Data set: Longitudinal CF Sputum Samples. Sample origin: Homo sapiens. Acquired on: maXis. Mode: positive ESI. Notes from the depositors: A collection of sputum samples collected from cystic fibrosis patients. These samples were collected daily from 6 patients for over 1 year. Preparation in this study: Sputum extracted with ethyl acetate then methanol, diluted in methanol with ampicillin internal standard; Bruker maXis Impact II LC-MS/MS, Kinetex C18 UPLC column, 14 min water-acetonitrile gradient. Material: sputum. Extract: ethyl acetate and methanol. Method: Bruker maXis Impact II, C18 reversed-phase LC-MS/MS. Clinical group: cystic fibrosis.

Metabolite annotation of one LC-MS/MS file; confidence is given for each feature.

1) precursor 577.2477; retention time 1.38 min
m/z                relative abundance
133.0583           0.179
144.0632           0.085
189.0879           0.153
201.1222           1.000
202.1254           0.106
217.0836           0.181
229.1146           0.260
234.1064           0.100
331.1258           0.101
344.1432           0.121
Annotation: Likely formula C22H36N6O12 ([M+H]+, ion C22H37N6O12+). Likely class: Polypeptides.
Assigned peaks: m/z 344.1432 C14H22N3O7+ | m/z 331.1258 C14H21NO8+• | m/z 234.1064 C8H16N3O5+ | m/z 217.0836 C11H11N3O2+• | m/z 201.1222 C9H17N2O3+ | m/z 189.0879 C8H9N6+

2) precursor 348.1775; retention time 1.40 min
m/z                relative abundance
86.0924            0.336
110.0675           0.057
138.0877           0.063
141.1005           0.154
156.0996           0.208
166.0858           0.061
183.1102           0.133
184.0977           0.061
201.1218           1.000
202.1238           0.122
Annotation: Likely formula C14H25N3O7 ([M+H]+, ion C14H26N3O7+). Likely class: Polypeptides.
Assigned peaks: m/z 201.1218 C9H17N2O3+ (loss of C5H9NO4) | m/z 166.0858 C9H12NO2+ (loss of C5H14N2O5)
Candidates for C14H25N3O7 [M+H]+, with the chance of each: Asp-Leu-Thr, CC(C)CC(NC(=O)C(N)CC(=O)O)C(=O)NC(C(=O)O)C(C)O (0.06) | Asp-Ile-Thr, CCC(C)C(NC(=O)C(N)CC(=O)O)C(=O)NC(C(=O)O)C(C)O (0.06) | not listed (0.88)

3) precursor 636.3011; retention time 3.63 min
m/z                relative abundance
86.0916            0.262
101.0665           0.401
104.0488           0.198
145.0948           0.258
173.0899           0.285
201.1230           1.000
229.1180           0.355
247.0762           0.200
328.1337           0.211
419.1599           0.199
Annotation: Likely formula C28H41N7O10 ([M+H]+, ion C28H42N7O10+).
Assigned peaks: m/z 201.1230 C9H17N2O3+ | m/z 104.0488 C7H6N+

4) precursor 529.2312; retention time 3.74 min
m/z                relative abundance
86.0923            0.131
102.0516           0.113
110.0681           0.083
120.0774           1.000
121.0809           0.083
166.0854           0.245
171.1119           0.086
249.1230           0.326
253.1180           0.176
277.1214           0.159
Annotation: Likely formula C26H32N4O8 ([M+H]+, ion C26H33N4O8+).
Assigned peaks: m/z 277.1214 C19H17O2+ | m/z 253.1180 C12H17N2O4+ | m/z 249.1230 C13H17N2O3+ | m/z 171.1119 C8H15N2O2+ | m/z 166.0854 C9H12NO2+

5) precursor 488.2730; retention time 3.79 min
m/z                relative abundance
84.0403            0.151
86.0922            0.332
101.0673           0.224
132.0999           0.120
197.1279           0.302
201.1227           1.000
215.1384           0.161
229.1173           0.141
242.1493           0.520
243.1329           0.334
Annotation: Composition C21H38N5O8+; not identified further.
Assigned peaks: m/z 243.1329 C11H19N2O4+ | m/z 242.1493 C11H20N3O3+ | m/z 229.1173 C10H17N2O4+ | m/z 215.1384 C10H19N2O3+ | m/z 201.1227 C9H17N2O3+ | m/z 197.1279 C10H17N2O2+
